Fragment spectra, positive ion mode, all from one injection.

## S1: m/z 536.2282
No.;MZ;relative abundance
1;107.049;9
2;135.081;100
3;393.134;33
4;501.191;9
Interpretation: Ion C30H34NO8+, likely [M+NH4]+ of C30H30O8; structure open. Retention 9.9 min.
Annotated peaks: m/z 501.191 C30H29O7+ (loss of H2O + NH3); m/z 393.134 C23H21O6+; m/z 135.081 C9H11O+; m/z 107.049 C7H7O+

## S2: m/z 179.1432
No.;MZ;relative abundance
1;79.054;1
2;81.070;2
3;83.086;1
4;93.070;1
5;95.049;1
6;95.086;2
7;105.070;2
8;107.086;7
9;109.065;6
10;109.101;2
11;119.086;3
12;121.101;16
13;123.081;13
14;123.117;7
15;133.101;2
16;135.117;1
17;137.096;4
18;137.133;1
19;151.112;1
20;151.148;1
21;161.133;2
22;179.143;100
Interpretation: Ion C12H19O+, likely [M+H]+ of C12H18O; structure open. Retention 9.9 min.
Annotated peaks: m/z 179.143 C12H19O+ precursor; m/z 161.133 C12H17+ (loss of H2O); m/z 151.148 C11H19+ (loss of CO); m/z 151.112 C10H15O+ (loss of C2H4); m/z 137.133 C10H17+ (loss of C2H2O); m/z 137.096 C9H13O+ (loss of C3H6); m/z 135.117 C10H15+ (loss of C2H4O); m/z 123.117 C9H15+ (loss of C3H4O); m/z 123.081 C8H11O+ (loss of C4H8); m/z 119.086 C9H11+ (loss of C3H8O); m/z 109.101 C8H13+ (loss of C4H6O); m/z 109.065 C7H9O+ (loss of C5H10); m/z 107.086 C8H11+ (loss of C4H8O); m/z 105.070 C8H9+ (loss of C4H10O); m/z 95.086 C7H11+ (loss of C5H8O); m/z 95.049 C6H7O+ (loss of C6H12); m/z 93.070 C7H9+ (loss of C5H10O); m/z 83.086 C6H11+ (loss of C6H8O); m/z 81.070 C6H9+ (loss of C6H10O); m/z 79.054 C6H7+

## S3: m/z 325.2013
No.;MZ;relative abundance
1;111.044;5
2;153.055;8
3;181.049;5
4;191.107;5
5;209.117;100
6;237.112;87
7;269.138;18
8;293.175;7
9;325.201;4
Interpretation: Tentative composition C18H29O5+. Retention 10.0 min.
Annotated peaks: m/z 325.201 C18H29O5+ precursor; m/z 293.175 C17H25O4+ (loss of CH4O); m/z 269.138 C14H21O5+ (loss of C4H8); m/z 237.112 C13H17O4+ (loss of C5H12O); m/z 209.117 C12H17O3+; m/z 191.107 C12H15O2+; m/z 181.049 C9H9O4+; m/z 153.055 C8H9O3+; m/z 111.044 C6H7O2+

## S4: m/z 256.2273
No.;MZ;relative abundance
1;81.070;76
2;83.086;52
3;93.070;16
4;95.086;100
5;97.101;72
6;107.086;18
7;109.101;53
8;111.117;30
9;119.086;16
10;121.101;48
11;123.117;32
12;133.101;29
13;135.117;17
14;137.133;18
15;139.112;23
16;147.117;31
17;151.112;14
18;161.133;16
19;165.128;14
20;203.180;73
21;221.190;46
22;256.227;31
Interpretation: Ion formula C15H30NO2+; adduct and structure open. Retention 10.0 min.
Annotated peaks: m/z 256.227 C15H30NO2+ precursor; m/z 221.190 C15H25O+ (loss of H2O + NH3); m/z 203.180 C15H23+ (loss of 2 H2O + NH3); m/z 161.133 C12H17+ (loss of C3H13NO2); m/z 139.112 C9H15O+; m/z 137.133 C10H17+; m/z 135.117 C10H15+; m/z 123.117 C9H15+; m/z 119.086 C9H11+; m/z 111.117 C8H15+; m/z 109.101 C8H13+; m/z 107.086 C8H11+; m/z 97.101 C7H13+; m/z 95.086 C7H11+; m/z 93.070 C7H9+; m/z 83.086 C6H11+; m/z 81.070 C6H9+

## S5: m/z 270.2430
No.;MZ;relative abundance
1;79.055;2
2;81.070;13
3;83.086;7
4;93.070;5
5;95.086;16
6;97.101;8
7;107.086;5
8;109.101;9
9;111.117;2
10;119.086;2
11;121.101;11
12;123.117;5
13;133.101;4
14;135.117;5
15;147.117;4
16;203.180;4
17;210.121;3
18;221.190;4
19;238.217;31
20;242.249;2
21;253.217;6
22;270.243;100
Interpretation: Ion formula C16H32NO2+; adduct and structure open. Retention 10.0 min.
Annotated peaks: m/z 270.243 C16H32NO2+ precursor; m/z 253.217 C16H29O2+ (loss of NH3); m/z 242.249 C15H32NO+ (loss of CO); m/z 238.217 C15H28NO+ (loss of CH4O); m/z 221.190 C15H25O+ (loss of CH7NO); m/z 203.180 C15H23+ (loss of CH9NO2); m/z 147.117 C11H15+; m/z 135.117 C10H15+; m/z 123.117 C9H15+; m/z 119.086 C9H11+; m/z 111.117 C8H15+; m/z 109.101 C8H13+; m/z 107.086 C8H11+; m/z 97.101 C7H13+; m/z 95.086 C7H11+; m/z 93.070 C7H9+; m/z 83.086 C6H11+; m/z 81.070 C6H9+; m/z 79.055 C6H7+

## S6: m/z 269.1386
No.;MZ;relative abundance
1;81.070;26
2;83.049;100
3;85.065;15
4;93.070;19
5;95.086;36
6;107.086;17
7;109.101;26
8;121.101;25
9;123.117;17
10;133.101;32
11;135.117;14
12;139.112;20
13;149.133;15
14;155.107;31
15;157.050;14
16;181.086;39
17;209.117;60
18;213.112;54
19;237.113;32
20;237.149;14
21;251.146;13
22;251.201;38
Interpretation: Ion formula C14H21O5+; adduct and structure open. Retention 10.0 min.
Annotated peaks: m/z 237.113 C13H17O4+ (loss of CH4O); m/z 213.112 C11H17O4+ (loss of C3H4O); m/z 209.117 C12H17O3+ (loss of C2H4O2); m/z 181.086 C10H13O3+ (loss of C4H8O2); m/z 157.050 C7H9O4+; m/z 155.107 C9H15O2+; m/z 149.133 C11H17+; m/z 139.112 C9H15O+; m/z 135.117 C10H15+; m/z 123.117 C9H15+; m/z 109.101 C8H13+; m/z 107.086 C8H11+; m/z 95.086 C7H11+; m/z 93.070 C7H9+; m/z 85.065 C5H9O+; m/z 83.049 C5H7O+; m/z 81.070 C6H9+

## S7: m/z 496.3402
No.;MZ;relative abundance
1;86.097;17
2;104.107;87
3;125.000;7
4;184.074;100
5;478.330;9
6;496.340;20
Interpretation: [M+H]+ of LPC 16:0, C24H50NO7P (rule-based lipid annotation). Retention 10.0 min.
Annotated peaks: m/z 496.340 C24H51NO7P+ precursor; m/z 478.330 C24H49NO6P+ (loss of H2O); m/z 184.074 C5H15NO4P+; m/z 125.000 C2H6O4P+; m/z 104.107 C5H14NO+; m/z 86.097 C5H12N+

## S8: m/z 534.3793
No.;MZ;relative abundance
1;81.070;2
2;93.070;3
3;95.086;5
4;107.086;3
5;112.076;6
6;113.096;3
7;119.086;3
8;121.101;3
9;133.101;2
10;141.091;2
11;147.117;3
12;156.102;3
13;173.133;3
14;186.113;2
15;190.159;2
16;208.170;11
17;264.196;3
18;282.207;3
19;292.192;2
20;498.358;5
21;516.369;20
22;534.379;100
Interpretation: Ion formula C31H52NO6+; adduct and structure open. Retention 10.0 min.
Annotated peaks: m/z 534.379 C31H52NO6+ precursor; m/z 516.369 C31H50NO5+ (loss of H2O); m/z 498.358 C31H48NO4+ (loss of 2 H2O); m/z 282.207 C16H28NO3+; m/z 264.196 C16H26NO2+; m/z 208.170 C13H22NO+; m/z 190.159 C13H20N+; m/z 186.113 C9H16NO3+; m/z 173.133 C13H17+; m/z 156.102 C8H14NO2+; m/z 147.117 C11H15+; m/z 141.091 C8H13O2+; m/z 119.086 C9H11+; m/z 113.096 C7H13O+; m/z 112.076 C6H10NO+; m/z 107.086 C8H11+; m/z 95.086 C7H11+; m/z 93.070 C7H9+; m/z 81.070 C6H9+

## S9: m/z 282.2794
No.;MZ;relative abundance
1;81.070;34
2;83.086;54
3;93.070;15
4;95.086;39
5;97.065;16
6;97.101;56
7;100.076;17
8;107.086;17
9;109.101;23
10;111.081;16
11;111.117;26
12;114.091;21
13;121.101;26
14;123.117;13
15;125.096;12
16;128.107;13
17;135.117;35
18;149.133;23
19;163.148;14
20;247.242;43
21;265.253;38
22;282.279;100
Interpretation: Ion formula C18H36NO+; adduct and structure open. Retention 10.1 min.
Annotated peaks: m/z 282.279 C18H36NO+ precursor; m/z 265.253 C18H33O+ (loss of NH3); m/z 247.242 C18H31+ (loss of H2O + NH3); m/z 149.133 C11H17+; m/z 135.117 C10H15+; m/z 128.107 C7H14NO+; m/z 125.096 C8H13O+; m/z 123.117 C9H15+; m/z 114.091 C6H12NO+; m/z 111.117 C8H15+; m/z 111.081 C7H11O+; m/z 109.101 C8H13+; m/z 107.086 C8H11+; m/z 100.076 C5H10NO+; m/z 97.101 C7H13+; m/z 97.065 C6H9O+; m/z 95.086 C7H11+; m/z 93.070 C7H9+; m/z 83.086 C6H11+; m/z 81.070 C6H9+

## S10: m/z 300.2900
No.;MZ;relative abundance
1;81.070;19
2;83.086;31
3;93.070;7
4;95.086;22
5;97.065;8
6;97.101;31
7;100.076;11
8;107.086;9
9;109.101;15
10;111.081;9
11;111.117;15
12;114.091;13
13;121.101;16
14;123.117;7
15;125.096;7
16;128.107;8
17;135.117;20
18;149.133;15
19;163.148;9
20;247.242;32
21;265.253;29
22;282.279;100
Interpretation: Ion formula C18H38NO2+; adduct and structure open. Retention 10.1 min.
Annotated peaks: m/z 282.279 C18H36NO+ (loss of H2O); m/z 265.253 C18H33O+ (loss of H2O + NH3); m/z 247.242 C18H31+ (loss of 2 H2O + NH3); m/z 163.148 C12H19+; m/z 149.133 C11H17+; m/z 135.117 C10H15+; m/z 128.107 C7H14NO+; m/z 125.096 C8H13O+; m/z 123.117 C9H15+; m/z 114.091 C6H12NO+; m/z 111.117 C8H15+; m/z 111.081 C7H11O+; m/z 109.101 C8H13+; m/z 107.086 C8H11+; m/z 100.076 C5H10NO+; m/z 97.101 C7H13+; m/z 97.065 C6H9O+; m/z 95.086 C7H11+; m/z 93.070 C7H9+; m/z 83.086 C6H11+; m/z 81.070 C6H9+

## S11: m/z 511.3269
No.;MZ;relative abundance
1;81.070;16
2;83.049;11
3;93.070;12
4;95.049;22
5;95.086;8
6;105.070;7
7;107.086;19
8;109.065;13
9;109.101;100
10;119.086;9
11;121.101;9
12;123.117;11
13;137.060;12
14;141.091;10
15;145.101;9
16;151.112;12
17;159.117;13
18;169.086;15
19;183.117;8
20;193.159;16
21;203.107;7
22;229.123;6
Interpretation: Ion C28H47O8+, likely [M+H]+ of C28H46O8; structure open. Retention 10.1 min.
Annotated peaks: m/z 229.123 C15H17O2+; m/z 203.107 C13H15O2+; m/z 193.159 C13H21O+; m/z 183.117 C14H15+; m/z 169.086 C9H13O3+; m/z 159.117 C12H15+; m/z 151.112 C10H15O+; m/z 141.091 C8H13O2+; m/z 137.060 C8H9O2+; m/z 123.117 C9H15+; m/z 119.086 C9H11+; m/z 109.101 C8H13+; m/z 109.065 C7H9O+; m/z 107.086 C8H11+; m/z 105.070 C8H9+; m/z 95.086 C7H11+; m/z 95.049 C6H7O+; m/z 93.070 C7H9+; m/z 83.049 C5H7O+; m/z 81.070 C6H9+

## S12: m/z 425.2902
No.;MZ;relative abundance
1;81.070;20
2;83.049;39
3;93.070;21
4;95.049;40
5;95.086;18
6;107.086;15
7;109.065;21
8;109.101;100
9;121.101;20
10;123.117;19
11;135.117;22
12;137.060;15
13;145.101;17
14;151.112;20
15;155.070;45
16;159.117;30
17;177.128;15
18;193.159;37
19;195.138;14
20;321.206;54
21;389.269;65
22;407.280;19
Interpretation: Ion formula C24H41O6+; adduct and structure open. Retention 10.1 min.
Annotated peaks: m/z 407.280 C24H39O5+ (loss of H2O); m/z 389.269 C24H37O4+ (loss of 2 H2O); m/z 321.206 C19H29O4+; m/z 195.138 C12H19O2+; m/z 193.159 C13H21O+; m/z 177.128 C12H17O+; m/z 159.117 C12H15+; m/z 155.070 C8H11O3+; m/z 151.112 C10H15O+; m/z 137.060 C8H9O2+; m/z 135.117 C10H15+; m/z 123.117 C9H15+; m/z 109.101 C8H13+; m/z 109.065 C7H9O+; m/z 107.086 C8H11+; m/z 95.086 C7H11+; m/z 95.049 C6H7O+; m/z 93.070 C7H9+; m/z 83.049 C5H7O+; m/z 81.070 C6H9+

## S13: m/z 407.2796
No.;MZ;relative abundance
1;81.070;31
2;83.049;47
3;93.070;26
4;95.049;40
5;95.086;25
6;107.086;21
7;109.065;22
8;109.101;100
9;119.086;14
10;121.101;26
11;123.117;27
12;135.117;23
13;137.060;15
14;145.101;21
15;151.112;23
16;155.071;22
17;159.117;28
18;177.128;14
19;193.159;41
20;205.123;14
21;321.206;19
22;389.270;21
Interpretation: Ion formula C24H39O5+; adduct and structure open. Retention 10.1 min.
Annotated peaks: m/z 389.270 C24H37O4+ (loss of H2O); m/z 321.206 C19H29O4+ (loss of C5H10O); m/z 205.123 C13H17O2+; m/z 193.159 C13H21O+; m/z 177.128 C12H17O+; m/z 159.117 C12H15+; m/z 155.071 C8H11O3+; m/z 151.112 C10H15O+; m/z 137.060 C8H9O2+; m/z 135.117 C10H15+; m/z 123.117 C9H15+; m/z 119.086 C9H11+; m/z 109.101 C8H13+; m/z 109.065 C7H9O+; m/z 107.086 C8H11+; m/z 95.086 C7H11+; m/z 95.049 C6H7O+; m/z 93.070 C7H9+; m/z 83.049 C5H7O+; m/z 81.070 C6H9+

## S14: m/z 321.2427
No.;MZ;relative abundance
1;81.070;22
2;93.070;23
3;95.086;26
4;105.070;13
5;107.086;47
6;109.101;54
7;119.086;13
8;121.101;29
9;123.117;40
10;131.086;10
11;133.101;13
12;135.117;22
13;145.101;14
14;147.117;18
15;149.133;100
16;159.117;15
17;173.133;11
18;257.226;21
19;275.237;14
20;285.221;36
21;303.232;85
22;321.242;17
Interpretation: Ion C20H33O3+, likely [M+H]+ of C20H32O3; structure open. Retention 10.1 min.
Annotated peaks: m/z 321.242 C20H33O3+ precursor; m/z 303.232 C20H31O2+ (loss of H2O); m/z 285.221 C20H29O+ (loss of 2 H2O); m/z 275.237 C19H31O+ (loss of CH2O2); m/z 257.226 C19H29+ (loss of CH2O2 + H2O); m/z 173.133 C13H17+; m/z 159.117 C12H15+; m/z 149.133 C11H17+; m/z 147.117 C11H15+; m/z 135.117 C10H15+; m/z 131.086 C10H11+; m/z 123.117 C9H15+; m/z 119.086 C9H11+; m/z 109.101 C8H13+; m/z 107.086 C8H11+; m/z 105.070 C8H9+; m/z 95.086 C7H11+; m/z 93.070 C7H9+; m/z 81.070 C6H9+

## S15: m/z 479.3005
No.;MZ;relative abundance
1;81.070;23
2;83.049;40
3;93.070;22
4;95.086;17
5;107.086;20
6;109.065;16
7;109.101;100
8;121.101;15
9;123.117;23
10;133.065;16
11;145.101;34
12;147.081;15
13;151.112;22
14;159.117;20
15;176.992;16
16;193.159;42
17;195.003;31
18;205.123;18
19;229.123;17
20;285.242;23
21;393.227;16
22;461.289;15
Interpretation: Ion formula C27H43O7+; adduct and structure open. Retention 10.2 min.
Annotated peaks: m/z 461.289 C27H41O6+ (loss of H2O); m/z 393.227 C22H33O6+ (loss of C5H10O); m/z 285.242 C17H33O3+; m/z 229.123 C15H17O2+; m/z 205.123 C13H17O2+; m/z 193.159 C13H21O+; m/z 159.117 C12H15+; m/z 151.112 C10H15O+; m/z 147.081 C10H11O+; m/z 133.065 C9H9O+; m/z 123.117 C9H15+; m/z 109.101 C8H13+; m/z 109.065 C7H9O+; m/z 107.086 C8H11+; m/z 95.086 C7H11+; m/z 93.070 C7H9+; m/z 83.049 C5H7O+; m/z 81.070 C6H9+

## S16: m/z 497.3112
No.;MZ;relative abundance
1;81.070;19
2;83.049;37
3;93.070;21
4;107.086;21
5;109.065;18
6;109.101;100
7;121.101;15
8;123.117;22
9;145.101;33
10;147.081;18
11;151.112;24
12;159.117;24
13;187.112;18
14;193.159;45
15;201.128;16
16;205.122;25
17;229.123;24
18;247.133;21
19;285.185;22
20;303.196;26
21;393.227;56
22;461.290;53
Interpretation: Ion formula C27H45O8+; adduct and structure open. Retention 10.2 min.
Annotated peaks: m/z 461.290 C27H41O6+ (loss of 2 H2O); m/z 393.227 C22H33O6+; m/z 303.196 C19H27O3+; m/z 247.133 C15H19O3+; m/z 229.123 C15H17O2+; m/z 205.122 C13H17O2+; m/z 201.128 C14H17O+; m/z 193.159 C13H21O+; m/z 187.112 C13H15O+; m/z 159.117 C12H15+; m/z 151.112 C10H15O+; m/z 147.081 C10H11O+; m/z 123.117 C9H15+; m/z 109.101 C8H13+; m/z 109.065 C7H9O+; m/z 107.086 C8H11+; m/z 93.070 C7H9+; m/z 83.049 C5H7O+; m/z 81.070 C6H9+

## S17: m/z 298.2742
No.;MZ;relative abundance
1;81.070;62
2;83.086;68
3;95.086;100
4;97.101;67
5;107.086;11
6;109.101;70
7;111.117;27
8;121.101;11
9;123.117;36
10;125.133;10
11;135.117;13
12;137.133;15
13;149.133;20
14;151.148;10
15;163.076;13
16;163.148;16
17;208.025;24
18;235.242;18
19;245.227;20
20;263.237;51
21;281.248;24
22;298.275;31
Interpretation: Ion formula C18H36NO2+; adduct and structure open. Retention 10.2 min.
Annotated peaks: m/z 298.275 C18H36NO2+ precursor; m/z 281.248 C18H33O2+ (loss of NH3); m/z 263.237 C18H31O+ (loss of H2O + NH3); m/z 245.227 C18H29+ (loss of 2 H2O + NH3); m/z 235.242 C17H31+ (loss of CH5NO2); m/z 163.148 C12H19+; m/z 151.148 C11H19+; m/z 149.133 C11H17+; m/z 137.133 C10H17+; m/z 135.117 C10H15+; m/z 125.133 C9H17+; m/z 123.117 C9H15+; m/z 111.117 C8H15+; m/z 109.101 C8H13+; m/z 107.086 C8H11+; m/z 97.101 C7H13+; m/z 95.086 C7H11+; m/z 83.086 C6H11+; m/z 81.070 C6H9+

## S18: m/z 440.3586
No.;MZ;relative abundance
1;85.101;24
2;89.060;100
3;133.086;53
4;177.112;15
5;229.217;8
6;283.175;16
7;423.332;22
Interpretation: Ion C22H50NO7+, likely [M+NH4]+ of C22H46O7; structure open. Retention 10.2 min.
Structure candidates for C22H46O7 [M+NH4]+, most likely first: CCCCCCCCCCOCCOCCOCCOCCOCCOCCO: 45%; CC(C)CCCCCCCOCCOCCOCCOCCOCCOCCO: 6%; something else: 49%
Annotated peaks: m/z 423.332 C22H47O7+ (loss of NH3); m/z 283.175 C12H27O7+; m/z 229.217 C14H29O2+; m/z 177.112 C8H17O4+; m/z 89.060 C4H9O2+; m/z 85.101 C6H13+

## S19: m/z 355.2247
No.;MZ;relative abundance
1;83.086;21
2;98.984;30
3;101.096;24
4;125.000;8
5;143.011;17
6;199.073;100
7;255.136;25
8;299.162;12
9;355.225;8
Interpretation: Ion C16H36O6P+, likely [M+H]+ of C16H35O6P; structure open. Retention 10.2 min.
Structure candidates for C16H35O6P [M+H]+, most likely first: CCCCOCCOP(=O)(OCCCC)OCCOCCCC (in silico): 22%; something else: 78%
Annotated peaks: m/z 355.225 C16H36O6P+ precursor; m/z 299.162 C12H28O6P+ (loss of C4H8); m/z 255.136 C10H24O5P+; m/z 199.073 C6H16O5P+; m/z 143.011 C2H8O5P+; m/z 125.000 C2H6O4P+; m/z 101.096 C6H13O+; m/z 98.984 H4O4P+; m/z 83.086 C6H11+

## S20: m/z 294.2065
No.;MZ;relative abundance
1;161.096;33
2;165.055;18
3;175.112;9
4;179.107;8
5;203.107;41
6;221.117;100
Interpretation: Ion formula C17H28NO3+; adduct and structure open. Retention 10.3 min.
Annotated peaks: m/z 221.117 C13H17O3+ (loss of C4H11N); m/z 179.107 C11H15O2+; m/z 175.112 C12H15O+; m/z 165.055 C9H9O3+; m/z 161.096 C11H13O+

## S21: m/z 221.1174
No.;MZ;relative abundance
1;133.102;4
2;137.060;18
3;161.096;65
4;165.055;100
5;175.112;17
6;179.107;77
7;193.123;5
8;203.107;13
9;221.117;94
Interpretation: Ion formula C13H17O3+; adduct and structure open. Retention 10.3 min.
Annotated peaks: m/z 221.117 C13H17O3+ precursor; m/z 203.107 C13H15O2+ (loss of H2O); m/z 193.123 C12H17O2+ (loss of CO); m/z 179.107 C11H15O2+ (loss of C2H2O); m/z 175.112 C12H15O+ (loss of CH2O2); m/z 165.055 C9H9O3+ (loss of C4H8); m/z 161.096 C11H13O+ (loss of C2H4O2); m/z 137.060 C8H9O2+ (loss of C5H8O)

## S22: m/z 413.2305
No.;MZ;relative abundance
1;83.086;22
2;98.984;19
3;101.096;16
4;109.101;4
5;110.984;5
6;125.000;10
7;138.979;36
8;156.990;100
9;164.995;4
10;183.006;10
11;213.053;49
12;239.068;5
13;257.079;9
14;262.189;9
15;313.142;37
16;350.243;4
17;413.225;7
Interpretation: Ion C18H38O8P+, likely [M+H]+ of C18H37O8P; structure open. Retention 10.3 min.
Structure candidates for C18H37O8P [M+H]+, most likely first: CCCCOCCOP(=O)(OCCOCCCC)OCC(=O)OCCCC (in silico): 17%; something else: 83%
Annotated peaks: m/z 413.225 C18H38O8P+ precursor; m/z 313.142 C12H26O7P+; m/z 257.079 C8H18O7P+; m/z 239.068 C8H16O6P+; m/z 213.053 C6H14O6P+; m/z 183.006 C4H8O6P+; m/z 164.995 C4H6O5P+; m/z 156.990 C2H6O6P+; m/z 138.979 C2H4O5P+; m/z 125.000 C2H6O4P+; m/z 110.984 CH4O4P+; m/z 109.101 C8H13+; m/z 101.096 C6H13O+; m/z 98.984 H4O4P+; m/z 83.086 C6H11+

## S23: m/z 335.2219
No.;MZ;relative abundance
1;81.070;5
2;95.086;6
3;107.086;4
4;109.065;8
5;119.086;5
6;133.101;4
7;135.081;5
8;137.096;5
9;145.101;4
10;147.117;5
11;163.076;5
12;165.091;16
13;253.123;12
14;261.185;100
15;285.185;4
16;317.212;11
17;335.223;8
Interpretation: Ion C20H31O4+, likely [M+H]+ of C20H30O4; structure open. Retention 10.3 min.
Annotated peaks: m/z 335.223 C20H31O4+ precursor; m/z 317.212 C20H29O3+ (loss of H2O); m/z 285.185 C19H25O2+ (loss of CH6O2); m/z 261.185 C17H25O2+ (loss of C3H6O2); m/z 165.091 C10H13O2+; m/z 163.076 C10H11O2+; m/z 147.117 C11H15+; m/z 137.096 C9H13O+; m/z 135.081 C9H11O+; m/z 119.086 C9H11+; m/z 109.065 C7H9O+; m/z 107.086 C8H11+; m/z 95.086 C7H11+; m/z 81.070 C6H9+

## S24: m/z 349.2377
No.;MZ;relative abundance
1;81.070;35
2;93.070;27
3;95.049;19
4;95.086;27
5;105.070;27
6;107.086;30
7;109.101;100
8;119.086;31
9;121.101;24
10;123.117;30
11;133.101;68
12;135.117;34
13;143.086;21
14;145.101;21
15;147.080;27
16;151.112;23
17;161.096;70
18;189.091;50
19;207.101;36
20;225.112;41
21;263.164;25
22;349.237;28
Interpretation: Ion formula C21H33O4+; adduct and structure open. Retention 10.3 min.
Annotated peaks: m/z 349.237 C21H33O4+ precursor; m/z 263.164 C16H23O3+ (loss of C5H10O); m/z 225.112 C12H17O4+; m/z 207.101 C12H15O3+; m/z 189.091 C12H13O2+; m/z 161.096 C11H13O+; m/z 151.112 C10H15O+; m/z 147.080 C10H11O+; m/z 143.086 C11H11+; m/z 135.117 C10H15+; m/z 123.117 C9H15+; m/z 119.086 C9H11+; m/z 109.101 C8H13+; m/z 107.086 C8H11+; m/z 105.070 C8H9+; m/z 95.086 C7H11+; m/z 95.049 C6H7O+; m/z 93.070 C7H9+; m/z 81.070 C6H9+

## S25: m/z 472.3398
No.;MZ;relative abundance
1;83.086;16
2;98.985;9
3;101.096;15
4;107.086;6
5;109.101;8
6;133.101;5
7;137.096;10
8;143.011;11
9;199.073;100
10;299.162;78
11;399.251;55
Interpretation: Ion formula C27H47NNaO4+; adduct and structure open. Another ion of the same compound would help confirm this. Retention 10.3 min.
Annotated peaks: m/z 399.251 C23H36NaO4+ (loss of C4H11N); m/z 299.162 C17H24NaO3+; m/z 199.073 C11H12NaO2+; m/z 143.011 C7H4NaO2+; m/z 137.096 C9H13O+; m/z 109.101 C8H13+; m/z 107.086 C8H11+; m/z 101.096 C6H13O+; m/z 83.086 C6H11+

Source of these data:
Source given for the study: Ocean Environmental Samples
MS platform: Q Exactive
Sample: method: Q Exactive
Project: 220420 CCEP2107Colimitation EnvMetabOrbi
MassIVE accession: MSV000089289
